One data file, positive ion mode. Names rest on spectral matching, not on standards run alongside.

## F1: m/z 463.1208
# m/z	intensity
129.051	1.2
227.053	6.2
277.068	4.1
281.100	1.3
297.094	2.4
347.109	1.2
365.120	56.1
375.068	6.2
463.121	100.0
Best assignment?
Likely formula C20H24O11 ([M+Na]+, ion C20H24NaO11+). Class: Carboxylic acids and derivatives. Estimated probability 0.96. RT 576 s.
Chance of each structure for C20H24O11 [M+Na]+: 0.13 O=C(O)C=CC(=O)OCCOCCOC(=O)c1ccccc1C(=O)OCCOCCO (in silico) | 0.87 none of these
Peaks: 463.121: C20H24NaO11+ (precursor) | 375.068: C16H16NaO9+ loss of C4H8O2 | 365.120: C16H22NaO8+ loss of C4H2O3 | 297.094: C12H18NaO7+ | 277.068: C12H14NaO6+ | 227.053: C8H12NaO6+

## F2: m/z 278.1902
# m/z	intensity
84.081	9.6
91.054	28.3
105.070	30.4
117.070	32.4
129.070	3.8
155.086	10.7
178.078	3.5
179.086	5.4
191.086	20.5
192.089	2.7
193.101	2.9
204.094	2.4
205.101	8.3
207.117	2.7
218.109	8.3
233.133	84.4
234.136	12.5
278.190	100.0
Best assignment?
Neutral formula C20H23N ([M+H]+); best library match Amitriptyline, SMILES CN(C)CCC=C1c2ccccc2CCc2ccccc21. Class: Benzenoids > Dibenzocycloheptenes. RT 614 s.
Peaks: 278.190: C20H24N+ (precursor) | 233.133: C18H17+ loss of C2H7N | 207.117: C16H15+ (*C=C1c2ccccc2CCc2ccccc21) | 205.101: C16H13+ (*C=C1c2ccccc2CCc2ccccc21) | 193.101: C15H13+ loss of C5H11N | 191.086: C15H11+ loss of C5H13N | 179.086: C14H11+ loss of C6H13N | 155.086: C12H11+ | 129.070: C10H9+ | 117.070: C9H9+ | 105.070: C8H9+ | 91.054: C7H7+ benzyl/tropylium | 84.081: C5H10N+

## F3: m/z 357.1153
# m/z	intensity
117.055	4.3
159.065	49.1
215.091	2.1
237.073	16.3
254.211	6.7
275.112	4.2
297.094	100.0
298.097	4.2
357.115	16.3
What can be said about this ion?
Likely formula C14H22O9 ([M+Na]+, ion C14H22NaO9+). Estimated probability 0.99. RT 584 s.
Chance of each structure for C14H22O9 [M+Na]+: 0.43 [2-acetyloxy-3-(2,3-diacetyloxypropoxy)propyl] acetate, CC(=O)OCC(COCC(COC(C)=O)OC(C)=O)OC(C)=O | 0.13 CC(=O)OCC(COC(C)=O)OCC(COC(C)=O)OC(C)=O | 0.09 CC(=O)OCC(COC(C)=O)OC(COC(C)=O)COC(C)=O | 0.35 none of these
Peaks: 357.115: C14H22NaO9+ (precursor) | 297.094: C12H18NaO7+ loss of C2H4O2 | 275.112: C12H19O7+ loss of C2H3NaO2 | 237.073: C10H14NaO5+ | 159.065: C7H11O4+ | 117.055: C5H9O3+

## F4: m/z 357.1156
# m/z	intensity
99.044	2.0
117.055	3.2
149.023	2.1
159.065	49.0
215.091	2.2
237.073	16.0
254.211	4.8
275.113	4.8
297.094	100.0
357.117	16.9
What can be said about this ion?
Likely formula C14H22O9 ([M+Na]+, ion C14H22NaO9+). Estimated probability 0.99. RT 593 s.
Chance of each structure for C14H22O9 [M+Na]+: 0.43 [2-acetyloxy-3-(2,3-diacetyloxypropoxy)propyl] acetate, CC(=O)OCC(COCC(COC(C)=O)OC(C)=O)OC(C)=O | 0.13 CC(=O)OCC(COC(C)=O)OCC(COC(C)=O)OC(C)=O | 0.09 CC(=O)OCC(COC(C)=O)OC(COC(C)=O)COC(C)=O | 0.35 none of these
Peaks: 357.117: C14H22NaO9+ (precursor) | 297.094: C12H18NaO7+ loss of C2H4O2 | 237.073: C10H14NaO5+ | 159.065: C7H11O4+

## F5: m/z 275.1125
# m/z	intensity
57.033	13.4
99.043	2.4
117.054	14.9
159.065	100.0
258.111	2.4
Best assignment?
Best ion formula, uncertain: C12H19O7+. May be an in-source fragment. Estimated probability 0.86. RT 592 s.
Peaks: 159.065: C7H11O4+ | 117.054: C5H9O3+ | 57.033: C3H5O+

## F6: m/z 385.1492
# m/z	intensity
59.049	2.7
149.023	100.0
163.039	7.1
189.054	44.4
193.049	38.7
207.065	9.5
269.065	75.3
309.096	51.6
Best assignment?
Likely formula C18H24O9 ([M+H]+, ion C18H25O9+). Class: Benzene and substituted derivatives. Estimated probability 0.94. RT 621 s.
Peaks: 309.096: C15H17O7+ loss of C3H8O2 | 269.065: C12H13O7+ | 207.065: C11H11O4+ | 193.049: C10H9O4+ | 189.054: C11H9O3+ | 163.039: C9H7O3+ | 149.023: C8H5O3+

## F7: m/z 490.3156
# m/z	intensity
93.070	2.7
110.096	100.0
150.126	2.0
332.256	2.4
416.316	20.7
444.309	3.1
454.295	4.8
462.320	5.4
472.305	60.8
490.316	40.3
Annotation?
The ion is C28H44NO6+. Estimated probability 1.00. RT 580 s.
Chance of each structure for C28H43NO6 [M+H]+: 0.14 Borrelidin, CC1CC(C)CC(C)C(O)C(C#N)=CC=CCC(C2CCCC2C(=O)O)OC(=O)CC(O)C(C)C1 | 0.86 none of these
Peaks: 490.316: C28H44NO6+ (precursor) | 472.305: C28H42NO5+ loss of H2O | 462.320: C27H44NO5+ loss of CO | 454.295: C28H40NO4+ loss of 2 H2O | 416.316: C26H42NO3+ loss of C2H2O3 | 110.096: C7H12N+

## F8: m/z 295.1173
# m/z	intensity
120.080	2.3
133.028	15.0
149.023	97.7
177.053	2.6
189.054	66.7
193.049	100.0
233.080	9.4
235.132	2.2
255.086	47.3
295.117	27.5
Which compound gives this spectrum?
The ion is C15H19O6+. Class: Benzene and substituted derivatives. Estimated probability 0.99. RT 589 s.
Peaks: 295.117: C15H19O6+ (precursor) | 255.086: C12H15O6+ loss of C3H4 | 233.080: C13H13O4+ loss of C2H6O2 | 193.049: C10H9O4+ | 189.054: C11H9O3+ | 149.023: C8H5O3+ | 133.028: C8H5O2+

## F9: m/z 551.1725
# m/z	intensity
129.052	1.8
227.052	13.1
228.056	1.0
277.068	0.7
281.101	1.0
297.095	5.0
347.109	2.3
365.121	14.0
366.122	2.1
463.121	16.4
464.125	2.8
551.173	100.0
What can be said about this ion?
Likely formula C24H32O13 ([M+Na]+, ion C24H32NaO13+). Estimated probability 0.93. RT 612 s.
Peaks: 551.173: C24H32NaO13+ (precursor) | 365.121: C16H22NaO8+ | 347.109: C16H20NaO7+ | 297.095: C12H18NaO7+ | 281.101: C14H17O6+ | 277.068: C12H14NaO6+ | 227.052: C8H12NaO6+ | 129.052: C4H10NaO3+

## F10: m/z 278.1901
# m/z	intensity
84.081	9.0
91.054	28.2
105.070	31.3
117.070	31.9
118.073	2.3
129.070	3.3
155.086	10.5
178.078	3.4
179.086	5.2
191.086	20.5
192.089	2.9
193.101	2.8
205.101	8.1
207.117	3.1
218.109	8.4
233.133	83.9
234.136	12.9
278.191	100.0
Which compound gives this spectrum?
C20H23N, seen as [M+H]+. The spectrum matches Amitriptyline, c12ccccc1C(=CCCN(C)C)c1ccccc1CC2 (MSI level 2). (Dibenzocycloheptenes). RT 613 s.
Peaks: 278.191: C20H24N+ (precursor) | 233.133: C18H17+ loss of C2H7N | 207.117: C16H15+ (*C=C1c2ccccc2CCc2ccccc21) | 205.101: C16H13+ (*C=C1c2ccccc2CCc2ccccc21) | 193.101: C15H13+ loss of C5H11N | 191.086: C15H11+ loss of C5H13N | 179.086: C14H11+ loss of C6H13N | 155.086: C12H11+ | 129.070: C10H9+ | 117.070: C9H9+ | 105.070: C8H9+ | 91.054: C7H7+ benzyl/tropylium | 84.081: C5H10N+

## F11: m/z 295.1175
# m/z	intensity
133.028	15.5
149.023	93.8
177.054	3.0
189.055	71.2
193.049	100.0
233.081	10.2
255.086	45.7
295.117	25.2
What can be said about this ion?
The ion is C15H19O6+. Class: Benzene and substituted derivatives. Estimated probability 0.99. RT 615 s.
Peaks: 295.117: C15H19O6+ (precursor) | 255.086: C12H15O6+ loss of C3H4 | 233.081: C13H13O4+ loss of C2H6O2 | 193.049: C10H9O4+ | 189.055: C11H9O3+ | 149.023: C8H5O3+ | 133.028: C8H5O2+

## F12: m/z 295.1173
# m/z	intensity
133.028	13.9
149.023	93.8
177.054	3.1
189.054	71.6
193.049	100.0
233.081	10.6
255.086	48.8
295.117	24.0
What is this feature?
The ion is C15H19O6+. Class: Benzene and substituted derivatives. Estimated probability 0.99. RT 602 s.
Peaks: 295.117: C15H19O6+ (precursor) | 255.086: C12H15O6+ loss of C3H4 | 233.081: C13H13O4+ loss of C2H6O2 | 193.049: C10H9O4+ | 189.054: C11H9O3+ | 149.023: C8H5O3+ | 133.028: C8H5O2+

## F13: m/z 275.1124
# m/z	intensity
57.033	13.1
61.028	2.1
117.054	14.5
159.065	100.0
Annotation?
Best ion formula, uncertain: C12H19O7+. May be an in-source fragment. Estimated probability 0.89. RT 584 s.
Peaks: 159.065: C7H11O4+ | 117.054: C5H9O3+ | 57.033: C3H5O+

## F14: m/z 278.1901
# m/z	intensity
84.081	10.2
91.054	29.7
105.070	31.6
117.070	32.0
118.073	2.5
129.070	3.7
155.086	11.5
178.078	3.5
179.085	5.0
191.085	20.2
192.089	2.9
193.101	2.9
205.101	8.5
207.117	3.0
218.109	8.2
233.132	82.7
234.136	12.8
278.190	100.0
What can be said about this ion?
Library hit: Amitriptyline; C20H23N; [M+H]+; CN(C)CCC=C1c2ccccc2CCc2ccccc21. Class: Dibenzocycloheptenes. RT 606 s.
Peaks: 278.190: C20H24N+ (precursor) | 233.132: C18H17+ loss of C2H7N | 207.117: C16H15+ (*C=C1c2ccccc2CCc2ccccc21) | 205.101: C16H13+ (*C=C1c2ccccc2CCc2ccccc21) | 193.101: C15H13+ loss of C5H11N | 191.085: C15H11+ loss of C5H13N | 179.085: C14H11+ loss of C6H13N | 155.086: C12H11+ | 129.070: C10H9+ | 117.070: C9H9+ | 105.070: C8H9+ | 91.054: C7H7+ benzyl/tropylium | 84.081: C5H10N+

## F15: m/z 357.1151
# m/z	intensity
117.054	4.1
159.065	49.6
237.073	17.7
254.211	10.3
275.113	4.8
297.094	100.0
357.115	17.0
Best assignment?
Likely formula C14H22O9 ([M+Na]+, ion C14H22NaO9+). Estimated probability 0.99. RT 582 s.
Chance of each structure for C14H22O9 [M+Na]+: 0.43 [2-acetyloxy-3-(2,3-diacetyloxypropoxy)propyl] acetate, CC(=O)OCC(COCC(COC(C)=O)OC(C)=O)OC(C)=O | 0.13 CC(=O)OCC(COC(C)=O)OCC(COC(C)=O)OC(C)=O | 0.09 CC(=O)OCC(COC(C)=O)OC(COC(C)=O)COC(C)=O | 0.35 none of these
Peaks: 357.115: C14H22NaO9+ (precursor) | 297.094: C12H18NaO7+ loss of C2H4O2 | 275.113: C12H19O7+ loss of C2H3NaO2 | 237.073: C10H14NaO5+ | 159.065: C7H11O4+ | 117.054: C5H9O3+

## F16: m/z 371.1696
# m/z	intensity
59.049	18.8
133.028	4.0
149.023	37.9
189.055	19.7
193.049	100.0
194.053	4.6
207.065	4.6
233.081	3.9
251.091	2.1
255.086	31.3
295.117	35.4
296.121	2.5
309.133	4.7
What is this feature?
Likely formula C18H26O8 ([M+H]+, ion C18H27O8+). Class: Benzene and substituted derivatives. Estimated probability 0.97. RT 611 s.
Peaks: 309.133: C16H21O6+ loss of C2H6O2 | 295.117: C15H19O6+ loss of C3H8O2 | 255.086: C12H15O6+ | 207.065: C11H11O4+ | 193.049: C10H9O4+ | 189.055: C11H9O3+ | 149.023: C8H5O3+ | 59.049: C3H7O+

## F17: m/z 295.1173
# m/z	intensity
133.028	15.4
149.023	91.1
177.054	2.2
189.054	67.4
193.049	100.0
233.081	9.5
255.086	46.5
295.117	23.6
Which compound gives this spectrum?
The ion is C15H19O6+. Class: Benzene and substituted derivatives. Estimated probability 0.99. RT 588 s.
Peaks: 295.117: C15H19O6+ (precursor) | 255.086: C12H15O6+ loss of C3H4 | 233.081: C13H13O4+ loss of C2H6O2 | 193.049: C10H9O4+ | 189.054: C11H9O3+ | 149.023: C8H5O3+ | 133.028: C8H5O2+

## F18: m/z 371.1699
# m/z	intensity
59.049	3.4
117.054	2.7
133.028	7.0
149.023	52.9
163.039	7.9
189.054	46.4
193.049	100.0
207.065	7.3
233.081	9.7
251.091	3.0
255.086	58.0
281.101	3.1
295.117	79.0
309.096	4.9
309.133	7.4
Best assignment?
The ion is C18H27O8+. Class: Benzene and substituted derivatives. Estimated probability 0.97. RT 601 s.
Peaks: 309.133: C16H21O6+ loss of C2H6O2 | 309.096: C15H17O7+ loss of C3H10O | 295.117: C15H19O6+ loss of C3H8O2 | 255.086: C12H15O6+ | 207.065: C11H11O4+ | 193.049: C10H9O4+ | 189.054: C11H9O3+ | 163.039: C9H7O3+ | 149.023: C8H5O3+ | 133.028: C8H5O2+

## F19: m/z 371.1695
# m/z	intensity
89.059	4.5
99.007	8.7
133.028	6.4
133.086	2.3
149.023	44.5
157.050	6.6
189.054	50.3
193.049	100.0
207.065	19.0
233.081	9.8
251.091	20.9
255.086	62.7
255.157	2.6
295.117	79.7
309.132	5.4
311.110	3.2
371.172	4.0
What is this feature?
Likely formula C18H26O8 ([M+H]+, ion C18H27O8+). Class: Benzene and substituted derivatives. Estimated probability 0.97. RT 588 s.
Peaks: 371.172: C18H27O8+ (precursor) | 309.132: C16H21O6+ loss of C2H6O2 | 295.117: C15H19O6+ loss of C3H8O2 | 255.086: C12H15O6+ | 251.091: C13H15O5+ | 207.065: C11H11O4+ | 193.049: C10H9O4+ | 189.054: C11H9O3+ | 157.050: C7H9O4+ | 149.023: C8H5O3+ | 133.028: C8H5O2+ | 99.007: C4H3O3+ | 89.059: C4H9O2+

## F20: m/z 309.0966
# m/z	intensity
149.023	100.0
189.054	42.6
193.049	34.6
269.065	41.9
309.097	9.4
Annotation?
The ion is C15H17O7+. Estimated probability 0.99. RT 620 s.
Peaks: 309.097: C15H17O7+ (precursor) | 269.065: C12H13O7+ loss of C3H4 | 193.049: C10H9O4+ | 189.054: C11H9O3+ | 149.023: C8H5O3+

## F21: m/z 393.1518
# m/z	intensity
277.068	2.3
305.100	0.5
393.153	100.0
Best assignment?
The ion is C18H26NaO8+. Estimated probability 0.98. RT 600 s.
Peaks: 393.153: C18H26NaO8+ (precursor) | 305.100: C14H18NaO6+ loss of C4H8O2 | 277.068: C12H14NaO6+

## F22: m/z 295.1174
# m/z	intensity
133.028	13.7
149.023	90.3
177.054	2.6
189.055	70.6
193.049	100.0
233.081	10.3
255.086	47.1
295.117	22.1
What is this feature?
The ion is C15H19O6+. Class: Benzene and substituted derivatives. Estimated probability 0.99. RT 614 s.
Peaks: 295.117: C15H19O6+ (precursor) | 255.086: C12H15O6+ loss of C3H4 | 233.081: C13H13O4+ loss of C2H6O2 | 193.049: C10H9O4+ | 189.055: C11H9O3+ | 149.023: C8H5O3+ | 133.028: C8H5O2+

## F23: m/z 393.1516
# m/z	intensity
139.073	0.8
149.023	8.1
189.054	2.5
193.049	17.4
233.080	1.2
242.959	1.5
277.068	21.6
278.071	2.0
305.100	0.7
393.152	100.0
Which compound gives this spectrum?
Likely formula C18H26O8 ([M+Na]+, ion C18H26NaO8+). Class: Benzene and substituted derivatives. Estimated probability 0.97. RT 609 s.
Peaks: 393.152: C18H26NaO8+ (precursor) | 277.068: C12H14NaO6+ | 233.080: C13H13O4+ | 193.049: C10H9O4+ | 189.054: C11H9O3+ | 149.023: C8H5O3+

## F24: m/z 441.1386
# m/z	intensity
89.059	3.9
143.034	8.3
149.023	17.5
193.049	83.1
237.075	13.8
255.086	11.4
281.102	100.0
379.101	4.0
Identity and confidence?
The ion is C20H25O11+. Estimated probability 0.97. RT 577 s.
Peaks: 379.101: C18H19O9+ loss of C2H6O2 | 281.102: C14H17O6+ | 255.086: C12H15O6+ | 237.075: C12H13O5+ | 193.049: C10H9O4+ | 149.023: C8H5O3+ | 143.034: C6H7O4+

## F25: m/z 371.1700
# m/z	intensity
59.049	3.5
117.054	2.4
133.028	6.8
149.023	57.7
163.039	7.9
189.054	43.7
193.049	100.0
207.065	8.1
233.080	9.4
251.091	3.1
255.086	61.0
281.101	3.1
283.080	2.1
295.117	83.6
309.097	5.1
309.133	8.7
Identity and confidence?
Likely formula C18H26O8 ([M+H]+, ion C18H27O8+). Class: Benzene and substituted derivatives. Estimated probability 0.97. RT 600 s.
Peaks: 309.133: C16H21O6+ loss of C2H6O2 | 309.097: C15H17O7+ loss of C3H10O | 295.117: C15H19O6+ loss of C3H8O2 | 255.086: C12H15O6+ | 207.065: C11H11O4+ | 193.049: C10H9O4+ | 189.054: C11H9O3+ | 163.039: C9H7O3+ | 149.023: C8H5O3+ | 133.028: C8H5O2+

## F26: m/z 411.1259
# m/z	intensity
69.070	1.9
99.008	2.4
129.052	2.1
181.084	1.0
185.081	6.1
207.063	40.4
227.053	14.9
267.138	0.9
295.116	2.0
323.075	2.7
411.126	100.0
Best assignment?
Likely formula C17H24O10 ([M+Na]+, ion C17H24NaO10+). Estimated probability 0.96. RT 594 s.
Peaks: 411.126: C17H24NaO10+ (precursor) | 323.075: C15H15O8+ loss of C2H9NaO2 | 295.116: C15H19O6+ | 227.053: C8H12NaO6+ | 207.063: C9H12NaO4+ | 185.081: C9H13O4+ | 129.052: C4H10NaO3+ | 99.008: C4H3O3+ | 69.070: C5H9+

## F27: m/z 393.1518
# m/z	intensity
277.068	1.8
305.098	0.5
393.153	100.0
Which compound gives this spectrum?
The ion is C18H26NaO8+. Estimated probability 0.98. RT 599 s.
Peaks: 393.153: C18H26NaO8+ (precursor) | 305.098: C14H18NaO6+ loss of C4H8O2 | 277.068: C12H14NaO6+

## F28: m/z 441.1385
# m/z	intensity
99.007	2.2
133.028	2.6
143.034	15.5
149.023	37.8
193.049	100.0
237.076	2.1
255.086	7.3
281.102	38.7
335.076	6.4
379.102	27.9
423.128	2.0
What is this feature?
The ion is C20H25O11+. Estimated probability 0.97. RT 608 s.
Peaks: 379.102: C18H19O9+ loss of C2H6O2 | 335.076: C16H15O8+ | 281.102: C14H17O6+ | 255.086: C12H15O6+ | 193.049: C10H9O4+ | 149.023: C8H5O3+ | 143.034: C6H7O4+

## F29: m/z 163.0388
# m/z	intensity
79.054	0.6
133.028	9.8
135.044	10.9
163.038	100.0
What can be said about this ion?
The ion is C9H7O3+. Estimated probability 1.00. RT 606 s.
Chance of each structure: 0.28 3-hydroxy-4-methoxy-3H-2-benzofuran-1-one, COc1cccc2c1C(O)OC2=O as [M+H-H2O]+ | 0.07 3-oxabicyclo[4.2.2]deca-1(8),6,9-triene-2,4-dione, O=C1Cc2ccc(cc2)C(=O)O1 as [M+H]+ | 0.06 3-oxo-1-benzofuran-2-carbaldehyde, O=CC1Oc2ccccc2C1=O as [M+H]+ | 0.59 none of these
Peaks: 163.038: C9H7O3+ (precursor) | 135.044: C8H7O2+ loss of CO | 133.028: C8H5O2+ loss of CH2O | 79.054: C6H7+ loss of C3O3

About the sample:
Source given for the study: environmental samples
MS platform: Q Exactive
Preparation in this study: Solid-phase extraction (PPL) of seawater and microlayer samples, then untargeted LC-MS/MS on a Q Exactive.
Sample metadata: extract: solid-phase extraction (PPL); setting: seaspray mesocosm; material: sea surface microlayer
Title: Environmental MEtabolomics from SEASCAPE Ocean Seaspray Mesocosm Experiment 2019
